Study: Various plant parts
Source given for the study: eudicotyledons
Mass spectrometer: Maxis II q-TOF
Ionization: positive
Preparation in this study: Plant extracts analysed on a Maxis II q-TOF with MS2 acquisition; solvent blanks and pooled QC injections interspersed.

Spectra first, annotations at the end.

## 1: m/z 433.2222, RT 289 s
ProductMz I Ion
433.223 0.078 C24H33O7+ precursor
416.328 0.041
415.316 0.190
415.213 0.092 C24H31O6+ loss of H2O
414.310 0.043
401.191 0.042 C23H29O6+ loss of CH4O
399.286 0.073
397.309 0.122
379.297 0.051
315.185 0.063
314.182 0.129
296.169 0.074
281.136 0.053
279.176 0.073
266.143 0.085
265.143 0.680 C15H21O4+
252.164 0.066
251.163 0.051
248.136 0.152
247.131 1.000 C15H19O3+
237.147 0.081 C14H21O3+
225.114 0.043 C12H17O4+
217.122 0.047 C14H17O2+
216.114 0.200
209.116 0.200 C12H17O3+
197.079 0.170 C10H13O4+
195.100 0.179 C11H15O3+
195.062 0.100
182.091 0.098
181.086 0.591 C10H13O3+
175.150 0.055
169.086 0.153 C9H13O3+
159.115 0.059
133.065 0.073
121.101 0.044
109.102 0.053
## 2: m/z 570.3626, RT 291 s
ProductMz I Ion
570.366 0.434 C30H52NO9+ precursor
219.130 0.256
213.159 0.232
191.143 0.246 C13H19O+
189.133 0.230
175.153 0.323
173.137 0.259
167.108 0.231 C10H15O2+
163.149 0.246
163.114 0.236
163.073 0.225 C10H11O2+
159.116 0.242
149.097 0.420 C10H13O+
147.115 0.778
147.079 0.241 C10H11O+
145.100 0.642 C11H13+
143.086 0.392 C11H11+
135.082 0.475
133.100 0.802
131.085 0.625 C10H11+
125.096 0.655 C8H13O+
121.100 0.522
119.085 0.846 C9H11+
109.100 0.271 C8H13+
109.066 0.406 C7H9O+
107.084 1.000 C8H11+
105.068 0.713 C8H9+
101.060 0.230 C5H9O2+
99.042 0.262 C5H7O2+
95.085 0.397 C7H11+
93.070 0.334 C7H9+
91.055 0.528 C7H7+
87.044 0.224 C4H7O2+
83.048 0.406 C5H7O+
81.070 0.465 C6H9+
79.055 0.250 C6H7+
## 3: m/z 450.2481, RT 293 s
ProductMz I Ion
433.221 0.203 C24H33O7+ loss of NH3
415.210 0.136 C24H31O6+ loss of H2O + NH3
401.194 0.055 C23H29O6+ loss of CH7NO
266.146 0.069
265.143 0.657 C15H21O4+ from *C1OC(c2cc(OC)c(OC)c(OC)c2)C(C)C1C
248.135 0.109
247.132 1.000 C15H19O3+
237.149 0.044 C14H21O3+
225.111 0.048 C12H17O4+
216.114 0.076
209.117 0.120 C12H17O3+
197.080 0.164 C10H13O4+
195.101 0.104 C11H15O3+
195.065 0.060 C10H11O4+
181.085 0.295 C10H13O3+
169.085 0.076 C9H13O3+ from *c1cc(OC)c(OC)c(OC)c1
## 4: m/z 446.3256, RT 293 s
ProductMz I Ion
446.326 0.085 C27H44NO4+ precursor
430.302 0.245
429.298 1.000 C27H41O4+ loss of NH3
411.289 0.151 C27H39O3+ loss of H2O + NH3
393.278 0.077 C27H37O2+ loss of 2 H2O + NH3
313.176 0.073
147.117 0.044
## 5: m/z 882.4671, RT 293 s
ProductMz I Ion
434.222 0.083
433.220 0.559
415.210 0.163 C24H31O6+
314.181 0.106
313.182 0.162
266.146 0.060
265.143 0.502 C15H21O4+
248.136 0.085
247.132 1.000 C15H19O3+
216.115 0.048
209.114 0.060
197.081 0.072 C10H13O4+
195.099 0.046 C11H15O3+
181.086 0.151 C10H13O3+
## 6: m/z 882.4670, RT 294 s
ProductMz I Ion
434.224 0.098
433.219 0.663
432.248 0.053
415.212 0.215
314.182 0.130
313.179 0.196
266.148 0.075
265.142 0.574 C15H21O4+
248.135 0.088
247.167 0.089
247.132 1.000 C15H19O3+
197.080 0.087 C10H13O4+
195.099 0.055 C11H15O3+
181.085 0.120 C10H13O3+
169.088 0.040
## 7: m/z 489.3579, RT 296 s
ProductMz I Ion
473.358 0.341
473.321 0.131 C29H45O5+ loss of CH4
472.351 0.608
471.345 1.000 C30H47O4+ loss of H2O
470.332 0.110
457.320 0.089
455.348 0.594
454.340 0.361
453.333 0.435 C30H45O3+ loss of 2 H2O
439.354 0.736
437.337 0.321
435.325 0.164 C30H43O2+ loss of 3 H2O
421.347 0.222
413.299 0.125
399.289 0.295 C26H39O3+ loss of C4H10O2
397.308 0.155 C27H41O2+ loss of C3H8O3
395.297 0.117 C27H39O2+ loss of C3H10O3
379.303 0.080 C27H39O+
329.247 0.078 C22H33O2+
295.172 0.117
285.218 0.104 C20H29O+
267.171 0.079 C19H23O+
251.166 0.143 C15H23O3+
229.120 0.160 C15H17O2+
197.123 0.080
187.149 0.115 C14H19+
175.146 0.103
161.133 0.093
147.117 0.136
145.099 0.124
137.130 0.116
121.102 0.206
119.085 0.155 C9H11+
109.100 0.209 C8H13+
107.085 0.086 C8H11+
95.083 0.077
## 8: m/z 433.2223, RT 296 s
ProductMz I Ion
433.219 0.072 C24H33O7+ precursor
415.211 0.070 C24H31O6+ loss of H2O
401.195 0.041 C23H29O6+ loss of CH4O
266.146 0.069
265.143 0.664 C15H21O4+ from *C1OC(c2cc(OC)c(OC)c(OC)c2)C(C)C1C
248.135 0.130
247.132 1.000 C15H19O3+
237.148 0.071 C14H21O3+
232.108 0.047
225.111 0.045 C12H17O4+
216.114 0.152
209.116 0.225 C12H17O3+
197.080 0.201 C10H13O4+
195.101 0.173 C11H15O3+
195.064 0.127 C10H11O4+
181.085 0.488 C10H13O3+
169.084 0.142 C9H13O3+ from *c1cc(OC)c(OC)c(OC)c1
## 9: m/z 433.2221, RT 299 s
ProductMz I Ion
433.220 0.070 C24H33O7+ precursor
415.209 0.063 C24H31O6+ loss of H2O
401.195 0.048 C23H29O6+ loss of CH4O
266.146 0.068
265.143 0.573 C15H21O4+ from *C1OC(c2cc(OC)c(OC)c(OC)c2)C(C)C1C
248.136 0.107
247.133 1.000 C15H19O3+
237.148 0.066 C14H21O3+
232.109 0.041
225.112 0.046 C12H17O4+
216.113 0.155
209.117 0.211 C12H17O3+
197.080 0.185 C10H13O4+
195.101 0.167 C11H15O3+
195.065 0.116 C10H11O4+
182.089 0.040
181.086 0.514 C10H13O3+
169.085 0.134 C9H13O3+ from *c1cc(OC)c(OC)c(OC)c1
## 10: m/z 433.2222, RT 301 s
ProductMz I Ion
433.221 0.091 C24H33O7+ precursor
415.211 0.108 C24H31O6+ loss of H2O
401.196 0.047 C23H29O6+ loss of CH4O
266.146 0.075
265.143 0.622 C15H21O4+ from *C1OC(c2cc(OC)c(OC)c(OC)c2)C(C)C1C
248.138 0.130
247.133 1.000 C15H19O3+
237.149 0.077 C14H21O3+
232.108 0.057
225.113 0.040 C12H17O4+
216.115 0.164
209.118 0.214 C12H17O3+
197.081 0.209 C10H13O4+
195.102 0.154 C11H15O3+
195.065 0.137 C10H11O4+
181.086 0.531 C10H13O3+
169.085 0.148 C9H13O3+ from *c1cc(OC)c(OC)c(OC)c1
## 11: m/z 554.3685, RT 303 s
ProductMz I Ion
554.367 0.548 C30H52NO8+ precursor
519.336 0.307 C30H47O7+ loss of H2O + NH3
189.161 0.257
189.129 0.242 C13H17O+
185.133 0.307 C14H17+
183.112 0.439
173.131 0.450 C13H17+
171.118 0.344 C13H15+
167.108 0.257 C10H15O2+
163.111 0.300 C11H15O+
161.129 0.232
161.093 0.225
159.114 0.651
157.101 0.584 C12H13+
149.096 0.330 C10H13O+
147.116 0.624
145.101 0.694 C11H13+
135.119 0.305
135.081 0.225 C9H11O+
133.099 0.744
131.086 0.373 C10H11+
125.096 0.454 C8H13O+
123.080 0.446 C8H11O+
121.101 0.733
119.084 0.727 C9H11+
117.070 0.222 C9H9+
109.101 0.638 C8H13+
109.063 0.405 C7H9O+
107.084 1.000 C8H11+
105.071 0.572 C8H9+
95.083 0.295
95.050 0.426 C6H7O+
93.071 0.475 C7H9+
91.053 0.295 C7H7+
81.071 0.344 C6H9+
71.051 0.220
## 12: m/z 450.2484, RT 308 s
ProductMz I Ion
433.221 0.203 C24H33O7+ loss of NH3
415.211 0.141 C24H31O6+ loss of H2O + NH3
401.195 0.055 C23H29O6+ loss of CH7NO
266.147 0.069
265.143 0.660 C15H21O4+ from *C1OC(c2cc(OC)c(OC)c(OC)c2)C(C)C1C
248.136 0.111
247.133 1.000 C15H19O3+
237.148 0.052 C14H21O3+
225.112 0.044 C12H17O4+
216.114 0.081
209.117 0.129 C12H17O3+
197.081 0.181 C10H13O4+
195.102 0.109 C11H15O3+
195.065 0.075 C10H11O4+
181.086 0.309 C10H13O3+
169.086 0.088 C9H13O3+ from *c1cc(OC)c(OC)c(OC)c1
## 13: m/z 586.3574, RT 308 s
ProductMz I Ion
586.357 0.660 C30H52NO10+ precursor
195.108 0.375
173.141 0.181
165.091 0.281 C10H13O2+
161.095 0.221 C11H13O+
159.115 0.355
159.084 0.243
158.107 0.197
157.101 0.356 C12H13+
155.104 0.230
151.111 0.217 C10H15O+
149.097 0.253 C10H13O+
147.116 0.462
147.078 0.187
145.104 0.290
142.077 0.213
135.080 0.353 C9H11O+
133.100 0.592
131.085 0.487 C10H11+
129.071 0.237 C10H9+
125.094 0.661 C8H13O+
123.079 0.361 C8H11O+
121.101 0.267
121.067 0.286
119.085 0.311 C9H11+
109.101 0.364 C8H13+
109.062 0.547
107.086 1.000 C8H11+
105.070 0.353 C8H9+
95.085 0.391 C7H11+
95.051 0.426
93.068 0.249 C7H9+
91.061 0.291
91.056 0.354 C7H7+
83.050 0.301 C5H7O+
81.070 0.285 C6H9+
## 14: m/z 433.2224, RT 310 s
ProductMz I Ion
433.221 0.108 C24H33O7+ precursor
415.210 0.101 C24H31O6+ loss of H2O
401.194 0.054 C23H29O6+ loss of CH4O
266.146 0.082
265.143 0.667 C15H21O4+ from *C1OC(c2cc(OC)c(OC)c(OC)c2)C(C)C1C
248.135 0.114
247.133 1.000 C15H19O3+
237.147 0.057 C14H21O3+
225.112 0.043 C12H17O4+
216.114 0.110
209.116 0.179 C12H17O3+
197.080 0.186 C10H13O4+
195.101 0.147 C11H15O3+
195.065 0.093 C10H11O4+
181.086 0.421 C10H13O3+
169.085 0.113 C9H13O3+ from *c1cc(OC)c(OC)c(OC)c1
## 15: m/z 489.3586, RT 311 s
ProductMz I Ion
473.360 0.634
472.351 0.782
471.343 1.000 C30H47O4+ loss of H2O
457.337 0.298
455.351 0.704
454.344 0.276
454.303 0.122
453.335 0.394 C30H45O3+ loss of 2 H2O
439.354 0.295
437.340 0.347
435.325 0.144 C30H43O2+ loss of 3 H2O
419.329 0.156
395.289 0.161 C27H39O2+ loss of C3H10O3
329.244 0.135 C22H33O2+
313.178 0.161
295.170 0.522
275.197 0.149 C18H27O2+
267.175 0.339 C19H23O+
251.167 0.284 C15H23O3+
249.182 0.154 C16H25O2+
229.120 0.132 C15H17O2+
217.160 0.125 C15H21O+
189.162 0.134 C14H21+
187.148 0.139 C14H19+
175.145 0.124
173.131 0.170 C13H17+
161.134 0.170
161.096 0.125 C11H13O+
159.116 0.134
149.131 0.128
147.116 0.187
137.130 0.137
123.115 0.198
121.100 0.205
109.101 0.185 C8H13+
107.088 0.253
## 16: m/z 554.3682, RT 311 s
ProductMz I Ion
554.365 1.000 C30H52NO8+ precursor
229.157 0.255 C16H21O+
191.139 0.372
191.111 0.284
187.145 0.302
175.148 0.619
173.133 0.520 C13H17+
171.116 0.479 C13H15+
165.129 0.318
165.089 0.262 C10H13O2+
163.111 0.326 C11H15O+
161.093 0.542
159.115 0.683
153.091 0.270 C9H13O2+
149.094 0.270 C10H13O+
147.115 0.372
147.079 0.289 C10H11O+
145.099 0.723 C11H13+
143.085 0.314 C11H11+
139.112 0.358 C9H15O+
135.118 0.363
135.080 0.520 C9H11O+
133.100 0.961
131.085 0.448 C10H11+
125.096 0.520 C8H13O+
123.078 0.311
121.099 0.759
119.084 0.515 C9H11+
109.102 0.694 C8H13+
109.065 0.355 C7H9O+
107.084 0.799 C8H11+
105.070 0.657 C8H9+
97.063 0.273 C6H9O+
95.084 0.386 C7H11+
93.068 0.499 C7H9+
81.070 0.450 C6H9+
## 17: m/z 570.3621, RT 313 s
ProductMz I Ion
553.361 0.218
191.142 0.237 C13H19O+
185.129 0.272
175.110 0.447 C12H15O+
174.134 0.218
173.132 0.257 C13H17+
171.116 0.368 C13H15+
169.100 0.249 C13H13+
163.110 0.543 C11H15O+
159.116 0.564
157.101 0.241 C12H13+
151.112 0.294 C10H15O+
151.073 0.255 C9H11O2+
149.134 0.264
149.096 0.438 C10H13O+
147.118 0.280
145.101 0.501 C11H13+
137.097 0.367 C9H13O+
135.120 0.333
133.101 0.814
131.087 0.599
129.073 0.220
125.097 0.416 C8H13O+
123.079 0.212 C8H11O+
121.065 0.277 C8H9O+
119.088 0.457
117.073 0.218
109.064 0.645 C7H9O+
107.085 1.000 C8H11+
105.070 0.822 C8H9+
101.059 0.253 C5H9O2+
99.041 0.223
95.085 0.239 C7H11+
93.070 0.474 C7H9+
91.054 0.554 C7H7+
81.070 0.377 C6H9+
## 18: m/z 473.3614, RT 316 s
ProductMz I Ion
473.362 1.000 C30H49O4+ precursor
457.328 0.041 C29H45O4+ loss of CH4
456.350 0.105
455.351 0.480 C30H47O3+ loss of H2O
439.352 0.067
437.341 0.059 C30H45O2+ loss of 2 H2O
437.306 0.024
421.341 0.040
397.308 0.043 C27H41O2+ loss of C3H8O2
335.257 0.046 C21H35O3+
301.251 0.033 C21H33O+
221.152 0.039 C14H21O2+
217.198 0.029
205.161 0.028 C14H21O+
203.143 0.028 C14H19O+
201.163 0.039 C15H21+
199.148 0.025 C15H19+
191.143 0.030 C13H19O+
189.162 0.044 C14H21+
187.148 0.052 C14H19+
177.162 0.024 C13H21+
175.147 0.070
173.132 0.042 C13H17+
165.129 0.028
163.147 0.032
161.133 0.073
159.116 0.041
149.131 0.062
147.117 0.069
135.117 0.037
133.100 0.026
123.116 0.032
121.101 0.162
109.102 0.063 C8H13+
107.085 0.024 C8H11+
95.086 0.031 C7H11+

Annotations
1 (433.2222): Formula C24H32O7, ion [M+H]+. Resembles 3,4-dimethyl-2,5-bis(3,4,5-trimethoxyphenyl)oxolane (COc1cc(C2OC(c3cc(OC)c(OC)c(OC)c3)C(C)C2C)cc(OC)c1OC) but not peak for peak; possibly an isomer. Class: Lignans, neolignans and related compounds / Furanoid lignans. Co-elutes with 3, which gives this ion as a fragment: possibly formed in the source.
2 (570.3626): Likely formula C30H48O9 ([M+NH4]+, ion C30H52NO9+).
3 (450.2481): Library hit: 3,4-dimethyl-2,5-bis(3,4,5-trimethoxyphenyl)oxolane; C24H32O7; [M+NH4]+; COc1cc(C2OC(c3cc(OC)c(OC)c(OC)c3)C(C)C2C)cc(OC)c1OC. (Lignans, neolignans and related compounds > Furanoid lignans)
4 (446.3256): Likely formula C27H40O4 ([M+NH4]+, ion C27H44NO4+). (p = 0.92)
5 (882.4671): Tentative: 3,4-dimethyl-2,5-bis(3,4,5-trimethoxyphenyl)oxolane (C24H32O7, [2M+NH4]+), O(C)c1cc(C2OC(c3cc(OC)c(OC)c(OC)c3)C(C)C2C)cc(OC)c1OC, or a close isomer. (Furanoid lignans)
6 (882.4670): C24H32O7, [2M+NH4]+: 3,4-dimethyl-2,5-bis(3,4,5-trimethoxyphenyl)oxolane or an isomer (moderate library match). COc1cc(C2OC(c3cc(OC)c(OC)c(OC)c3)C(C)C2C)cc(OC)c1OC. (Lignans, neolignans and related compounds / Furanoid lignans)
7 (489.3579): Ion formula C30H49O5+; adduct and structure open.
8 (433.2223): 3,4-dimethyl-2,5-bis(3,4,5-trimethoxyphenyl)oxolane, C24H32O7, [M+H]+, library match (level 2). SMILES COc1cc(C2OC(c3cc(OC)c(OC)c(OC)c3)C(C)C2C)cc(OC)c1OC. Class: Furanoid lignans. Possibly an in-source product of 3.
9 (433.2221): Neutral formula C24H32O7 ([M+H]+); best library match 3,4-dimethyl-2,5-bis(3,4,5-trimethoxyphenyl)oxolane, SMILES COc1cc(C2OC(c3cc(OC)c(OC)c(OC)c3)C(C)C2C)cc(OC)c1OC. Belongs to Lignans, neolignans and related compounds > Furanoid lignans.
10 (433.2222): 3,4-dimethyl-2,5-bis(3,4,5-trimethoxyphenyl)oxolane, C24H32O7, [M+H]+, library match (level 2). SMILES COc1cc(C2OC(c3cc(OC)c(OC)c(OC)c3)C(C)C2C)cc(OC)c1OC. Compound class: Lignans, neolignans and related compounds / Furanoid lignans.
11 (554.3685): Likely formula C30H48O8 ([M+NH4]+, ion C30H52NO8+). (p = 0.97).
Candidates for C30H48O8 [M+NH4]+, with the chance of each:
Pladienolide B, CCC(O)C(C)C1OC1CC(C)C=CC=C(C)C1OC(=O)CC(O)CCC(C)(O)C(OC(C)=O)C=CC1C, p=17%
none of these, p=83%
12 (450.2484): C24H32O7, seen as [M+NH4]+. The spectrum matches 3,4-dimethyl-2,5-bis(3,4,5-trimethoxyphenyl)oxolane, c1c(C2OC(c3cc(OC)c(OC)c(OC)c3)C(C)C2C)cc(OC)c(OC)c1OC (MSI level 2). Belongs to Furanoid lignans.
13 (586.3574): Ion formula C30H52NO10+; adduct and structure open.
14 (433.2224): Neutral formula C24H32O7 ([M+H]+); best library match 3,4-dimethyl-2,5-bis(3,4,5-trimethoxyphenyl)oxolane, SMILES COc1cc(C2OC(c3cc(OC)c(OC)c(OC)c3)C(C)C2C)cc(OC)c1OC. Compound class: Furanoid lignans. May be an in-source fragment of 12.
15 (489.3586): Ion formula C30H49O5+; adduct and structure open. (p = 0.95)
16 (554.3682): Likely formula C30H48O8 ([M+NH4]+, ion C30H52NO8+). (p = 0.95).
Candidates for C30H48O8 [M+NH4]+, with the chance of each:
Pladienolide B, CCC(O)C(C)C1OC1CC(C)C=CC=C(C)C1OC(=O)CC(O)CCC(C)(O)C(OC(C)=O)C=CC1C, p=16%
none of these, p=84%
17 (570.3621): Ion formula C30H52NO9+; adduct and structure open.
18 (473.3614): Ion formula C30H49O4+; adduct and structure open. (p = 1.00)
